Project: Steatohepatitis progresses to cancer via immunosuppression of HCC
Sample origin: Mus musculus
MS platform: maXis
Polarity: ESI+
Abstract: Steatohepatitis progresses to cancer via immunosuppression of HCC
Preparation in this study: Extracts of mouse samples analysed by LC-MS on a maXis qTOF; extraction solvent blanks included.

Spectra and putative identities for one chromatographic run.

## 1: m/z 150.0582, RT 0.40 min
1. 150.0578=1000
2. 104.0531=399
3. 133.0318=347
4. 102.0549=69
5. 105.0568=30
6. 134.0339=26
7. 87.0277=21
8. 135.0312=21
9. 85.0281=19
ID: Methionine, CSCCC(N)C(=O)O; C5H11NO2S, [M+H]+. No standard was run. Class: Carboxylic acids and derivatives.
Fragment ions: m/z 150.0578 precursor; m/z 133.0318 C5H9O2S+ (NH3 lost); m/z 104.0531 C4H10NS+ (CH2O2 lost); m/z 102.0549 C4H8NO2+ (CH4S lost); m/z 85.0281 C4H5O2+ (CH7NS lost)
Structure candidates for C5H11NO2S [M+H]+, most likely first: Methionine, CSCCC(N)C(=O)O: 91%; not listed: 9%

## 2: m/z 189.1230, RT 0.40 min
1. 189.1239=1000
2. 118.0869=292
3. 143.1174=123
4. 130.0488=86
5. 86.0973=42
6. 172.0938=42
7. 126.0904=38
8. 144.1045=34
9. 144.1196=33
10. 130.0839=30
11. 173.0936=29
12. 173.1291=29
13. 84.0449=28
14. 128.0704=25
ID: C8H17N2O3+; most likely C8H16N2O3 as [M+H]+. No structure assigned.
Fragment ions: m/z 189.1239 precursor; m/z 143.1174 C7H15N2O+ (CH2O2 lost); m/z 130.0488 C5H8NO3+ (C3H9N lost); m/z 128.0704 C6H10NO2+ (C2H7NO lost); m/z 126.0904 C7H12NO+ (CH5NO2 lost); m/z 118.0869 C5H12NO2+ (C3H5NO lost); m/z 86.0973 C5H12N+ (C3H5NO3 lost); m/z 84.0449 C4H6NO+ (C4H11NO2 lost)
Structure candidates for C8H16N2O3 [M+H]+, most likely first: 2-(3-aminopropanoylamino)-3-methylbutanoic acid, CC(C)C(NC(=O)CCN)C(=O)O: 31%; Ala-Val, CC(N)C(=O)NC(C(=O)O)C(C)C: 6%; not listed: 63%

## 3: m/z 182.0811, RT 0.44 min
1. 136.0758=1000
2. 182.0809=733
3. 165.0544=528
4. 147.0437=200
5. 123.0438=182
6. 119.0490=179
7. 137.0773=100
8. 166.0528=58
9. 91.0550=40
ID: [M+H]+, C9H11NO3, NC(Cc1ccc(O)cc1)C(=O)O, Tyrosine [level 2]. Class: Organic acids and derivatives > Carboxylic acids and derivatives.
Fragment ions: m/z 182.0809 precursor; m/z 165.0544 C9H9O3+ (NH3 lost); m/z 147.0437 C9H7O2+ (H2O + NH3 lost); m/z 136.0758 C8H10NO+ (CH2O2 lost); m/z 123.0438 C7H7O2+ (C2H5NO lost); m/z 119.0490 C8H7O+ (CH5NO2 lost); m/z 91.0550 C7H7+ (C2H5NO3 lost)

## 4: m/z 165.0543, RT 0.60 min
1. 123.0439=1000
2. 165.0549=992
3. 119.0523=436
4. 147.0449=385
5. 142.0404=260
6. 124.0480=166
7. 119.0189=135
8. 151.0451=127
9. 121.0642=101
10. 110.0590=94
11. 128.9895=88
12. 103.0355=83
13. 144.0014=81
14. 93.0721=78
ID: The ion is C9H9O3+.
Fragment ions: m/z 165.0549 precursor; m/z 147.0449 C9H7O2+ (H2O lost); m/z 123.0439 C7H7O2+ (C2H2O lost); m/z 121.0642 C8H9O+ (CO2 lost)

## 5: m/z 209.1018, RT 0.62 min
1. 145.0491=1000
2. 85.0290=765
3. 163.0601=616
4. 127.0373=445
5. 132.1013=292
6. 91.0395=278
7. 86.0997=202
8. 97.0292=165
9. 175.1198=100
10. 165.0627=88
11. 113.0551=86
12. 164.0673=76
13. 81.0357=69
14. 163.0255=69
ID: C8H17O6+; most likely C8H16O6 as [M+H]+. No structure assigned.
Fragment ions: m/z 163.0601 C6H11O5+ (C2H6O lost); m/z 145.0491 C6H9O4+ (C2H8O2 lost); m/z 97.0292 C5H5O2+ (C3H12O4 lost); m/z 91.0395 C3H7O3+ (C5H10O3 lost); m/z 85.0290 C4H5O2+ (C4H12O4 lost)
Structure candidates for C8H16O6 [M+H]+, most likely first: Eleutheroside C, CCOC1OC(CO)C(O)C(O)C1O: 42%; Ethyl alpha-fructofuranoside, CCOC1(CO)OC(CO)C(O)C1O: 3%; not listed: 55%

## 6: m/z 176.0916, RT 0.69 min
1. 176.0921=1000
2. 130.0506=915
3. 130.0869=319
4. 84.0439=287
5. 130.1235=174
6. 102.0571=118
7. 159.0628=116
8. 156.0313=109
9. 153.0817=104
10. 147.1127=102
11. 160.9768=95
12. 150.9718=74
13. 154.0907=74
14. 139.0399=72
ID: C7H14NO4+; most likely C7H13NO4 as [M+H]+. No structure assigned.
Fragment ions: m/z 176.0921 precursor; m/z 130.0869 C6H12NO2+ (CH2O2 lost); m/z 130.0506 C5H8NO3+ (C2H6O lost); m/z 84.0439 C4H6NO+ (C3H8O3 lost)
Structure candidates for C7H13NO4 [M+H]+, most likely first: Poly(gamma-ethyl L-glutamate), CCOC(=O)CCC(N)C(=O)O: 38%; not listed: 62%

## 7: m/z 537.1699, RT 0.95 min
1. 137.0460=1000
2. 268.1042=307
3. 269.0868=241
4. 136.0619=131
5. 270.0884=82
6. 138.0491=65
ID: The ion is C20H25N8O10+.
Fragment ions: m/z 268.1042 C10H14N5O4+; m/z 137.0460 C5H5N4O+; m/z 136.0619 C5H6N5+
Structure candidates for C10H12N4O5 [2M+H]+, most likely first: Inosine, O=c1nc[nH]c2c1ncn2C1OC(CO)C(O)C1O: 30%; not listed: 70%

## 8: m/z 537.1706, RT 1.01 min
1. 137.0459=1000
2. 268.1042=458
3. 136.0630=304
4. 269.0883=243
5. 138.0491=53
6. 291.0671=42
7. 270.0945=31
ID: The ion is C20H25N8O10+. Class: Purine nucleosides.
Fragment ions: m/z 268.1042 C10H14N5O4+; m/z 137.0459 C5H5N4O+; m/z 136.0630 C7H8N2O+•
Structure candidates for C10H12N4O5 [2M+H]+, most likely first: Inosine, O=c1nc[nH]c2c1ncn2C1OC(CO)C(O)C1O: 30%; not listed: 70%

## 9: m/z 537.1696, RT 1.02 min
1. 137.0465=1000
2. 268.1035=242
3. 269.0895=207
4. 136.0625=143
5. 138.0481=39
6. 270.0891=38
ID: The ion is C20H25N8O10+.
Fragment ions: m/z 269.0895 C11H9N8O+; m/z 137.0465 C5H5N4O+; m/z 136.0625 C5H6N5+
Structure candidates for C10H12N4O5 [2M+H]+, most likely first: Inosine, O=c1nc[nH]c2c1ncn2C1OC(CO)C(O)C1O: 30%; not listed: 70%

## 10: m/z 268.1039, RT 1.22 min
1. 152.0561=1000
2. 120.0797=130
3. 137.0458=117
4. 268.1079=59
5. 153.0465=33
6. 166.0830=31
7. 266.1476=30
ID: C10H14N5O4+; most likely C10H13N5O4 as [M+H]+. No structure assigned.
Fragment ions: m/z 152.0561 C5H6N5O+ (C5H8O3 lost); m/z 137.0458 C5H5N4O+ (C5H9NO3 lost)

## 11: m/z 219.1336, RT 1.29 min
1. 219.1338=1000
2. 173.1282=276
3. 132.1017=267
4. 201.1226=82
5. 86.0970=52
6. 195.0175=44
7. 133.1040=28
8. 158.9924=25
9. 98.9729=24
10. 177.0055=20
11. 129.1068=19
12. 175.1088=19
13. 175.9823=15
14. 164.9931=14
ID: C9H19N2O4+; most likely C9H18N2O4 as [M+H]+. No structure assigned.
Fragment ions: m/z 219.1338 precursor; m/z 201.1226 C9H17N2O3+ (H2O lost); m/z 173.1282 C8H17N2O2+ (CH2O2 lost); m/z 132.1017 C6H14NO2+ (C3H5NO2 lost); m/z 86.0970 C5H12N+ (C4H7NO4 lost)
Structure candidates for C9H18N2O4 [M+H]+, most likely first: Serylleucine, CC(C)CC(NC(=O)C(N)CO)C(=O)O: 34%; Ser-Ile, CCC(C)C(NC(=O)C(N)CO)C(=O)O: 9%; not listed: 57%

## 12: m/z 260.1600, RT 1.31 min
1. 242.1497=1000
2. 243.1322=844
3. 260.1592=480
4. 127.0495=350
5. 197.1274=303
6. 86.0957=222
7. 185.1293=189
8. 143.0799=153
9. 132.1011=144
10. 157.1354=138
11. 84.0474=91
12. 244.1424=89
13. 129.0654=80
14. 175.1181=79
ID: C11H22N3O4+; most likely C11H21N3O4 as [M+H]+. No structure assigned. Class: Carboxylic acids and derivatives.
Fragment ions: m/z 260.1592 precursor; m/z 242.1497 C11H20N3O3+ (H2O lost); m/z 197.1274 C10H17N2O2+ (CH5NO2 lost); m/z 185.1293 C9H17N2O2+ (C2H5NO2 lost); m/z 132.1011 C6H14NO2+ (C5H8N2O2 lost); m/z 129.0654 C5H9N2O2+ (C6H13NO2 lost); m/z 127.0495 C5H7N2O2+ (C6H15NO2 lost); m/z 86.0957 C5H12N+ (C6H10N2O4 lost)

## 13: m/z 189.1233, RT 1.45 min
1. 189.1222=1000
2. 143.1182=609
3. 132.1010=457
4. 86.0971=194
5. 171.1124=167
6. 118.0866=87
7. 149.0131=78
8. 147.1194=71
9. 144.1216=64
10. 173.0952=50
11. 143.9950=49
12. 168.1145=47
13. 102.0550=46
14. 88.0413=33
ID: C8H17N2O3+; most likely C8H16N2O3 as [M+H]+. No structure assigned. Class: Carboxylic acids and derivatives.
Fragment ions: m/z 189.1222 precursor; m/z 171.1124 C8H15N2O2+ (H2O lost); m/z 143.1182 C7H15N2O+ (CH2O2 lost); m/z 132.1010 C6H14NO2+ (C2H3NO lost); m/z 118.0866 C5H12NO2+ (C3H5NO lost); m/z 102.0550 C4H8NO2+ (C4H9NO lost); m/z 86.0971 C5H12N+ (C3H5NO3 lost)
Structure candidates for C8H16N2O3 [M+H]+, most likely first: Gly-Ile, CCC(C)C(NC(=O)CN)C(=O)O: 17%; not listed: 83%

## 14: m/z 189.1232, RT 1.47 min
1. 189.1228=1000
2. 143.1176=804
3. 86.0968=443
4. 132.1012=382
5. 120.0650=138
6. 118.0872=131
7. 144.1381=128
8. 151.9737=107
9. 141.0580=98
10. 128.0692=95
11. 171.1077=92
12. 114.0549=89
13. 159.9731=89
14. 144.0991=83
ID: C8H17N2O3+; most likely C8H16N2O3 as [M+H]+. No structure assigned. Class: Carboxylic acids and derivatives.
Fragment ions: m/z 189.1228 precursor; m/z 143.1176 C7H15N2O+ (CH2O2 lost); m/z 132.1012 C6H14NO2+ (C2H3NO lost); m/z 120.0650 C4H10NO3+ (C4H7N lost); m/z 114.0549 C5H8NO2+ (C3H9NO lost); m/z 86.0968 C5H12N+ (C3H5NO3 lost)
Structure candidates for C8H16N2O3 [M+H]+, most likely first: Gly-Leu, CC(C)CC(NC(=O)CN)C(=O)O: 39%; Gly-Ile, CCC(C)C(NC(=O)CN)C(=O)O: 36%; H-Gly-NLE-OH, CCCCC(NC(=O)CN)C(=O)O: 3%; not listed: 22%

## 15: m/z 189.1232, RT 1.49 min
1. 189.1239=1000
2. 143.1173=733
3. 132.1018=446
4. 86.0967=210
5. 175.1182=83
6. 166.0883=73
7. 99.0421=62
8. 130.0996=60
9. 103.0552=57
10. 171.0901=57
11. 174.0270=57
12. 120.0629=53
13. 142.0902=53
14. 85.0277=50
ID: C8H17N2O3+; most likely C8H16N2O3 as [M+H]+. No structure assigned.
Fragment ions: m/z 189.1239 precursor; m/z 143.1173 C7H15N2O+ (CH2O2 lost); m/z 132.1018 C6H14NO2+ (C2H3NO lost); m/z 86.0967 C5H12N+ (C3H5NO3 lost); m/z 85.0277 C4H5O2+ (C4H12N2O lost)
Structure candidates for C8H16N2O3 [M+H]+, most likely first: Gly-Leu, CC(C)CC(NC(=O)CN)C(=O)O: 26%; Gly-Ile, CCC(C)C(NC(=O)CN)C(=O)O: 8%; not listed: 66%

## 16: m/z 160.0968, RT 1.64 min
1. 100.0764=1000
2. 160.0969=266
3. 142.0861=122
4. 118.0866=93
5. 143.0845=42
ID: C7H14NO3+; most likely C7H13NO3 as [M+H]+. No structure assigned.
Fragment ions: m/z 160.0969 precursor; m/z 142.0861 C7H12NO2+ (H2O lost); m/z 118.0866 C5H12NO2+ (C2H2O lost); m/z 100.0764 C5H10NO+ (C2H4O2 lost)
Structure candidates for C7H13NO3 [M+H]+, most likely first: C2:0 N-Acyl 5-aminovaleric acid, CC(=O)NCCCCC(=O)O: 35%; not listed: 65%

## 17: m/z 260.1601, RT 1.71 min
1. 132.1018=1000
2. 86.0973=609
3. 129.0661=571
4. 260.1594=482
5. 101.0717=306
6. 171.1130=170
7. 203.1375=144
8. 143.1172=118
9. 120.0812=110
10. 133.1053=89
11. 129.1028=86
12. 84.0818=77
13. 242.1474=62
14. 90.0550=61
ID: C11H22N3O4+; most likely C11H21N3O4 as [M+H]+. No structure assigned. Class: Carboxylic acids and derivatives.
Fragment ions: m/z 260.1594 precursor; m/z 171.1130 C8H15N2O2+ (C3H7NO2 lost); m/z 143.1172 C7H15N2O+ (C4H7NO3 lost); m/z 132.1018 C6H14NO2+ (C5H8N2O2 lost); m/z 129.1028 C6H13N2O+ (C5H9NO3 lost); m/z 129.0661 C5H9N2O2+ (C6H13NO2 lost); m/z 120.0812 C8H10N+ (C3H12N2O4 lost); m/z 101.0717 C4H9N2O+ (C7H13NO3 lost); m/z 90.0550 C3H8NO2+ (C8H14N2O2 lost); m/z 86.0973 C5H12N+ (C6H10N2O4 lost)

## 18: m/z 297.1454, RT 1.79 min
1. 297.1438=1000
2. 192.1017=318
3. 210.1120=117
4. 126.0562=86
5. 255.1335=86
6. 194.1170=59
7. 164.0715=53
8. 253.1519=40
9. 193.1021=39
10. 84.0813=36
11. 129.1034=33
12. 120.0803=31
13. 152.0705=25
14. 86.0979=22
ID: C14H21N2O5+; most likely C14H20N2O5 as [M+H]+. No structure assigned. Class: Carboxylic acids and derivatives.
Fragment ions: m/z 297.1438 precursor; m/z 255.1335 C12H19N2O4+ (C2H2O lost); m/z 210.1120 C11H16NO3+ (C3H5NO2 lost); m/z 194.1170 C11H16NO2+ (C3H5NO3 lost); m/z 192.1017 C11H14NO2+ (C3H7NO3 lost); m/z 164.0715 C9H10NO2+ (C5H11NO3 lost); m/z 152.0705 C8H10NO2+ (C6H11NO3 lost); m/z 120.0803 C8H10N+ (C6H11NO5 lost); m/z 84.0813 C5H10N+
Structure candidates for C14H20N2O5 [M+H]+, most likely first: CC(=O)NC(CCCCn1cc(O)c(=O)cc1C)C(=O)O (in silico): 7%; CC(=O)NC(CCCCn1ccc(=O)c(O)c1C)C(=O)O (in silico): 5%; CC(=O)NC(CCCCNCC(=O)c1ccco1)C(=O)O (in silico): 4%; not listed: 84%

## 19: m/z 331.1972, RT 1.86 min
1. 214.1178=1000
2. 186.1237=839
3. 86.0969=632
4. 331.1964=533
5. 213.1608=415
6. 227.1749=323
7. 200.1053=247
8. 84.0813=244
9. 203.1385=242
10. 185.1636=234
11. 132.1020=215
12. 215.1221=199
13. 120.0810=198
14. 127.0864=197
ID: C14H27N4O5+; most likely C14H26N4O5 as [M+H]+. No structure assigned.
Fragment ions: m/z 331.1964 precursor; m/z 227.1749 C12H23N2O2+ (C2H4N2O3 lost); m/z 214.1178 C9H16N3O3+ (C5H11NO2 lost); m/z 203.1385 C9H19N2O3+ (C5H8N2O2 lost); m/z 200.1053 C11H12N4+•; m/z 186.1237 C8H16N3O2+ (C6H11NO3 lost); m/z 132.1020 C6H14NO2+ (C8H13N3O3 lost); m/z 127.0864 C6H11N2O+; m/z 120.0810 C8H10N+; m/z 86.0969 C5H12N+; m/z 84.0813 C5H10N+

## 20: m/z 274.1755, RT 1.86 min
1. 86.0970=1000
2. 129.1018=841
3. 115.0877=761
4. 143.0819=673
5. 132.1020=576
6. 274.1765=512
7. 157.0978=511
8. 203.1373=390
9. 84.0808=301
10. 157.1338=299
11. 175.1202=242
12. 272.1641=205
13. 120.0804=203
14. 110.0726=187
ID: C12H24N3O4+; most likely C12H23N3O4 as [M+H]+. No structure assigned.
Fragment ions: m/z 274.1765 precursor; m/z 157.1338 C8H17N2O+ (C4H7NO3 lost); m/z 157.0978 C7H13N2O2+ (C5H11NO2 lost); m/z 143.0819 C6H11N2O2+ (C6H13NO2 lost); m/z 132.1020 C6H14NO2+ (C6H10N2O2 lost); m/z 129.1018 C6H13N2O+ (C6H11NO3 lost); m/z 120.0804 C8H10N+ (C4H14N2O4 lost); m/z 86.0970 C5H12N+ (C7H12N2O4 lost); m/z 84.0808 C5H10N+ (C7H14N2O4 lost)

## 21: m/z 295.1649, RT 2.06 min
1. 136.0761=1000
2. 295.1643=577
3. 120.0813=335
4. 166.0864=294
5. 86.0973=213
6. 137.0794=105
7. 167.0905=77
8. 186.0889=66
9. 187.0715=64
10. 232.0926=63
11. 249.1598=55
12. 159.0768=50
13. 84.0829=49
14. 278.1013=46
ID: [M+H]+ of C15H22N2O4. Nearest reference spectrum H-Tyr-Leu-OH, CC(C)CC(NC(=O)C(N)Cc1ccc(O)cc1)C(=O)O; the fit is partial, so an isomer is as likely.
Fragment ions: m/z 295.1643 precursor; m/z 249.1598 C14H21N2O2+ (CH2O2 lost); m/z 166.0864 C9H12NO2+ (C6H11NO2 lost); m/z 136.0761 C8H10NO+ (C7H13NO3 lost); m/z 120.0813 C8H10N+ (C7H13NO4 lost); m/z 86.0973 C5H12N+

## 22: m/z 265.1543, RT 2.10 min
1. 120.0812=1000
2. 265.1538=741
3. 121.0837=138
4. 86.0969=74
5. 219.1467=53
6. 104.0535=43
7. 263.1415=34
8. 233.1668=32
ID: Neutral formula C14H20N2O3 ([M+H]+); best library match Phenylalanylvaline, SMILES CC(C)C(NC(=O)C(N)Cc1ccccc1)C(=O)O.
Fragment ions: m/z 265.1538 precursor; m/z 120.0812 C8H10N+ phenylalanine immonium; m/z 86.0969 C5H12N+ (C9H9NO3 lost)

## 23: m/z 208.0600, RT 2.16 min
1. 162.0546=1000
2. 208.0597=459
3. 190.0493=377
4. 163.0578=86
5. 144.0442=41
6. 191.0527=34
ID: The ion is C10H10NO4+.
Fragment ions: m/z 208.0597 precursor; m/z 190.0493 C10H8NO3+ (H2O lost); m/z 162.0546 C9H8NO2+ (CH2O2 lost); m/z 144.0442 C9H6NO+ (CH2O2 + H2O lost)

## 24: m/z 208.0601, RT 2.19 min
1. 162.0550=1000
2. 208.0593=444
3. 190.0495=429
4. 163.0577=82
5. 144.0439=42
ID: The ion is C10H10NO4+.
Fragment ions: m/z 208.0593 precursor; m/z 190.0495 C10H8NO3+ (H2O lost); m/z 162.0550 C9H8NO2+ (CH2O2 lost); m/z 144.0439 C9H6NO+ (CH2O2 + H2O lost)

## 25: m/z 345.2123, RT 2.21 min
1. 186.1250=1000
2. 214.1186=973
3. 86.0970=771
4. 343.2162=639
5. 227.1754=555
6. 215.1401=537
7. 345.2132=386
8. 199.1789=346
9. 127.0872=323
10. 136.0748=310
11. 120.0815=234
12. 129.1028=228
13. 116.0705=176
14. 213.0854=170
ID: C15H29N4O5+; most likely C15H28N4O5 as [M+H]+. No structure assigned.
Fragment ions: m/z 345.2132 precursor; m/z 227.1754 C12H23N2O2+ (C3H6N2O3 lost); m/z 214.1186 C9H16N3O3+ (C6H13NO2 lost); m/z 136.0748 C8H10NO+; m/z 129.1028 C6H13N2O+; m/z 127.0872 C6H11N2O+; m/z 120.0815 C8H10N+; m/z 116.0705 C5H10NO2+; m/z 86.0970 C5H12N+
Structure candidates for C15H28N4O5 [M+H]+, most likely first: Asn-Val-Ile, CCC(C)C(NC(=O)C(NC(=O)C(N)CC(N)=O)C(C)C)C(=O)O: 7%; Asn-Val-Leu, CC(C)CC(NC(=O)C(NC(=O)C(N)CC(N)=O)C(C)C)C(=O)O: 5%; Asn-Ile-Val, CCC(C)C(NC(=O)C(N)CC(N)=O)C(=O)NC(C(=O)O)C(C)C: 3%; not listed: 85%

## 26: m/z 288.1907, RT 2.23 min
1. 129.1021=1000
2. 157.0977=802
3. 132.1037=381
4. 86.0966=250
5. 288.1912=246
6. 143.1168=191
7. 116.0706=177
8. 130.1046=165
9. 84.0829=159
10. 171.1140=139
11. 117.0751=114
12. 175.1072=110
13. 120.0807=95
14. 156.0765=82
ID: C13H26N3O4+; most likely C13H25N3O4 as [M+H]+. No structure assigned.
Fragment ions: m/z 288.1912 precursor; m/z 175.1072 C7H15N2O3+ (C6H11NO lost); m/z 157.0977 C7H13N2O2+ (C6H13NO2 lost); m/z 156.0765 C6H10N3O2+ (C7H16O2 lost); m/z 143.1168 C7H15N2O+ (C6H11NO3 lost); m/z 129.1021 C6H13N2O+ (C7H13NO3 lost); m/z 120.0807 C8H10N+ (C5H16N2O4 lost); m/z 116.0706 C5H10NO2+ (C8H16N2O2 lost); m/z 86.0966 C5H12N+
Structure candidates for C13H25N3O4 [M+H]+, most likely first: Gly-Val-Leu, CC(C)CC(NC(=O)C(NC(=O)CN)C(C)C)C(=O)O: 16%; Gly-Leu-Val, CC(C)CC(NC(=O)CN)C(=O)NC(C(=O)O)C(C)C: 11%; Gly-Val-Ile, CCC(C)C(NC(=O)C(NC(=O)CN)C(C)C)C(=O)O: 9%; Gly-Ile-Val, CCC(C)C(NC(=O)CN)C(=O)NC(C(=O)O)C(C)C: 7%; not listed: 57%

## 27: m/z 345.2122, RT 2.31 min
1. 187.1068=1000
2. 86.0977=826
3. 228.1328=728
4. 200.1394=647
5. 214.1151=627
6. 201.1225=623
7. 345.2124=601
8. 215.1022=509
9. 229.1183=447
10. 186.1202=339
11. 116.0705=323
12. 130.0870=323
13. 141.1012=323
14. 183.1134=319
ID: C15H29N4O5+; most likely C15H28N4O5 as [M+H]+. No structure assigned.
Fragment ions: m/z 345.2124 precursor; m/z 229.1183 C10H17N2O4+ (C5H12N2O lost); m/z 215.1022 C9H15N2O4+ (C6H14N2O lost); m/z 201.1225 C9H17N2O3+ (C6H12N2O2 lost); m/z 200.1394 C9H18N3O2+ (C6H11NO3 lost); m/z 187.1068 C8H15N2O3+ (C7H14N2O2 lost); m/z 183.1134 C9H15N2O2+ (C6H14N2O3 lost); m/z 141.1012 C7H13N2O+; m/z 130.0870 C6H12NO2+; m/z 116.0705 C5H10NO2+

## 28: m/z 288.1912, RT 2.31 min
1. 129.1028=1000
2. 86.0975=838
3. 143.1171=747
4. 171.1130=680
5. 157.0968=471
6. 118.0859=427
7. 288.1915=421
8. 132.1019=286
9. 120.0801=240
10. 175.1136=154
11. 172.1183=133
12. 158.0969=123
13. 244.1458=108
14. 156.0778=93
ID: C13H26N3O4+; most likely C13H25N3O4 as [M+H]+. No structure assigned.
Fragment ions: m/z 288.1915 precursor; m/z 171.1130 C8H15N2O2+ (C5H11NO2 lost); m/z 158.0969 C11H12N+ (C2H14N2O4 lost); m/z 157.0968 C7H13N2O2+ (C6H13NO2 lost); m/z 143.1171 C7H15N2O+ (C6H11NO3 lost); m/z 132.1019 C6H14NO2+ (C7H12N2O2 lost); m/z 129.1028 C6H13N2O+ (C7H13NO3 lost); m/z 120.0801 C8H10N+ (C5H16N2O4 lost); m/z 118.0859 C5H12NO2+ (C8H14N2O2 lost)
Structure candidates for C13H25N3O4 [M+H]+, most likely first: Gly-Val-Leu, CC(C)CC(NC(=O)C(NC(=O)CN)C(C)C)C(=O)O: 16%; Gly-Leu-Val, CC(C)CC(NC(=O)CN)C(=O)NC(C(=O)O)C(C)C: 11%; Gly-Val-Ile, CCC(C)C(NC(=O)C(NC(=O)CN)C(C)C)C(=O)O: 9%; Gly-Ile-Val, CCC(C)C(NC(=O)CN)C(=O)NC(C(=O)O)C(C)C: 7%; not listed: 57%

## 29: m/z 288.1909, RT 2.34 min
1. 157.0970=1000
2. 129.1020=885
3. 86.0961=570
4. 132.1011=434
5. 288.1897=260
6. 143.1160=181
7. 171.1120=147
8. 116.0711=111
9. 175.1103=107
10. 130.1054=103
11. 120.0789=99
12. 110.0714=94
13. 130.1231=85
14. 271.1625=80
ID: C13H26N3O4+; most likely C13H25N3O4 as [M+H]+. No structure assigned.
Fragment ions: m/z 288.1897 precursor; m/z 175.1103 C10H13N3+•; m/z 171.1120 C8H15N2O2+ (C5H11NO2 lost); m/z 157.0970 C7H13N2O2+ (C6H13NO2 lost); m/z 132.1011 C6H14NO2+ (C7H12N2O2 lost); m/z 130.1231 C7H16NO+ (C6H10N2O3 lost); m/z 129.1020 C6H13N2O+ (C7H13NO3 lost); m/z 116.0711 C5H10NO2+ (C8H16N2O2 lost); m/z 110.0714 C5H8N3+ (C8H18O4 lost); m/z 86.0961 C5H12N+
Structure candidates for C13H25N3O4 [M+H]+, most likely first: Gly-Val-Leu, CC(C)CC(NC(=O)C(NC(=O)CN)C(C)C)C(=O)O: 16%; Gly-Leu-Val, CC(C)CC(NC(=O)CN)C(=O)NC(C(=O)O)C(C)C: 11%; Gly-Val-Ile, CCC(C)C(NC(=O)C(NC(=O)CN)C(C)C)C(=O)O: 9%; Gly-Ile-Val, CCC(C)C(NC(=O)CN)C(=O)NC(C(=O)O)C(C)C: 7%; not listed: 57%

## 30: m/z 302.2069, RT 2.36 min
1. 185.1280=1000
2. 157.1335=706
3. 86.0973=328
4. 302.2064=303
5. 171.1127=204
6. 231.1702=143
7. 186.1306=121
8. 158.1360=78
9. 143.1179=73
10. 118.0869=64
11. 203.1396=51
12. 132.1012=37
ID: C14H28N3O4+; most likely C14H27N3O4 as [M+H]+. No structure assigned.
Fragment ions: m/z 302.2064 precursor; m/z 231.1702 C11H23N2O3+ (C3H5NO lost); m/z 203.1396 C9H19N2O3+ (C5H9NO lost); m/z 185.1280 C9H17N2O2+ (C5H11NO2 lost); m/z 171.1127 C8H15N2O2+ (C6H13NO2 lost); m/z 157.1335 C8H17N2O+ (C6H11NO3 lost); m/z 143.1179 C7H15N2O+ (C7H13NO3 lost); m/z 118.0869 C5H12NO2+ (C9H16N2O2 lost); m/z 86.0973 C5H12N+
Structure candidates for C14H27N3O4 [M+H]+, most likely first: Ala-Leu-Val, CC(C)CC(NC(=O)C(C)N)C(=O)NC(C(=O)O)C(C)C: 18%; Ala-Ile-Val, CCC(C)C(NC(=O)C(C)N)C(=O)NC(C(=O)O)C(C)C: 9%; Ala-Val-Leu, CC(C)CC(NC(=O)C(NC(=O)C(C)N)C(C)C)C(=O)O: 3%; not listed: 70%

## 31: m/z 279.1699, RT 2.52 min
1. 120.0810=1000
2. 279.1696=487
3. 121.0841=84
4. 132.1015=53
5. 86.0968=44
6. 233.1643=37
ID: Putatively H-Phe-Leu-OH (C15H22N2O3, [M+H]+): CC(C)CC(NC(=O)C(N)Cc1ccccc1)C(=O)O The spectrum does not separate it from Phenylalanylisoleucine (CCC(C)C(NC(=O)C(N)Cc1ccccc1)C(=O)O).
Fragment ions: m/z 279.1696 precursor; m/z 233.1643 C14H21N2O+ (CH2O2 lost); m/z 132.1015 C6H14NO2+ (C9H9NO lost); m/z 120.0810 C8H10N+ (C7H13NO3 lost); m/z 86.0968 C5H12N+ (C10H11NO3 lost)

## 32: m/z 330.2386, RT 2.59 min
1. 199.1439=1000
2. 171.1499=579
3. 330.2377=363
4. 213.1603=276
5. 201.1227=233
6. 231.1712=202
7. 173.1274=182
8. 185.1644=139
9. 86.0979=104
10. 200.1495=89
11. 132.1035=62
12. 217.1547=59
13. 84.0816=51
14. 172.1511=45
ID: C16H32N3O4+; most likely C16H31N3O4 as [M+H]+. No structure assigned.
Fragment ions: m/z 330.2377 precursor; m/z 231.1712 C11H23N2O3+ (C5H9NO lost); m/z 217.1547 C10H21N2O3+ (C6H11NO lost); m/z 213.1603 C11H21N2O2+ (C5H11NO2 lost); m/z 201.1227 C9H17N2O3+ (C7H15NO lost); m/z 199.1439 C10H19N2O2+ (C6H13NO2 lost); m/z 185.1644 C10H21N2O+ (C6H11NO3 lost); m/z 173.1274 C8H17N2O2+ (C8H15NO2 lost); m/z 171.1499 C9H19N2O+ (C7H13NO3 lost); m/z 84.0816 C5H10N+
Structure candidates for C16H31N3O4 [M+H]+, most likely first: Val-Val-Ile, CCC(C)C(NC(=O)C(NC(=O)C(N)C(C)C)C(C)C)C(=O)O: 16%; Val-Val-Leu, CC(C)CC(NC(=O)C(NC(=O)C(N)C(C)C)C(C)C)C(=O)O: 12%; not listed: 72%

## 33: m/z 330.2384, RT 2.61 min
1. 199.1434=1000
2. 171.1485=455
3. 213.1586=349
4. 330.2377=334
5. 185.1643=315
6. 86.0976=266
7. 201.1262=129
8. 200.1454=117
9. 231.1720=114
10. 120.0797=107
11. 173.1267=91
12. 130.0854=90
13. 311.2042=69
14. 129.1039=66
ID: C16H32N3O4+; most likely C16H31N3O4 as [M+H]+. No structure assigned.
Fragment ions: m/z 330.2377 precursor; m/z 231.1720 C14H21N3+•; m/z 199.1434 C10H19N2O2+ (C6H13NO2 lost); m/z 185.1643 C10H21N2O+ (C6H11NO3 lost); m/z 171.1485 C9H19N2O+ (C7H13NO3 lost); m/z 130.0854 C6H12NO2+; m/z 120.0797 C8H10N+
Structure candidates for C16H31N3O4 [M+H]+, most likely first: Leu-Val-Val, CC(C)CC(N)C(=O)NC(C(=O)NC(C(=O)O)C(C)C)C(C)C: 8%; Ile-Val-Val, CCC(C)C(N)C(=O)NC(C(=O)NC(C(=O)O)C(C)C)C(C)C: 4%; not listed: 88%
